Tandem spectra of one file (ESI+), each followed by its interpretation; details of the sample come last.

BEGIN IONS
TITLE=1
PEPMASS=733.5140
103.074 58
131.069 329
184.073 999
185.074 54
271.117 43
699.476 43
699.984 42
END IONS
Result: Unknown. tR 523 s.

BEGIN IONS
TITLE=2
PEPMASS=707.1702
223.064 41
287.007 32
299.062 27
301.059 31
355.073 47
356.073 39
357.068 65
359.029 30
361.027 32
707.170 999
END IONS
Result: No annotation. tR 558 s.

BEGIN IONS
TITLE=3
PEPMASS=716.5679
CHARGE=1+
252.270 257
264.269 999 C18H34N+
265.271 226
282.279 131 C18H36NO+
506.494 88 C33H64NO2+
518.495 205 C34H64NO2+
519.497 79
520.505 67
536.503 167 C34H66NO3+
698.555 79 C40H76NO8+ (loss of H2O)
END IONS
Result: Ion C40H78NO9+, likely [M+H]+ of C40H77NO9; structure open. Class: Sphingolipids. tR 571 s.

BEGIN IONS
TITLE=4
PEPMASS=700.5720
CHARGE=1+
252.269 78 C17H34N+
264.269 999 C18H34N+
265.272 151
282.279 157 C18H36NO+
502.496 52
520.509 172 C34H66NO2+
521.512 43
682.564 52 C40H76NO7+ (loss of H2O)
END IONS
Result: hexosylceramide; HexCer 18:1;O2/16:0; C40H77NO8; [M+H]+. Double-bond positions are not determined. tR 583 s.

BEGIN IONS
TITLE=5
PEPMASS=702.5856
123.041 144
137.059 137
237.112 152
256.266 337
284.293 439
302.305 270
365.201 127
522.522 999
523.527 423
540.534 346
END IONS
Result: No confident match or formula. tR 595 s.

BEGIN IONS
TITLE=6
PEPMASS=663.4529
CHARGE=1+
383.135 79
439.205 410 C26H32O4P+
440.204 121
495.267 999 C30H40O4P+
496.268 340
551.329 814 C34H48O4P+
552.332 197
607.389 442 C38H56O4P+ (loss of C4H8)
608.390 157
663.459 285 C42H64O4P+ precursor
END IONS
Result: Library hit: Tris(2,4-di-tert-butylphenyl)phosphate; C42H63O4P; [M+H]+; CC(C)(C)c1ccc(OP(=O)(Oc2ccc(C(C)(C)C)cc2C(C)(C)C)Oc2ccc(C(C)(C)C)cc2C(C)(C)C)c(C(C)(C)C)c1. Belongs to Organic phosphoric acids and derivatives. tR 657 s.

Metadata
Species: Homo sapiens
MS platform: maXis
Material: urine
Treatment: storage in freezer for 3 months
Data set: Urine Storage Study 5.16.22
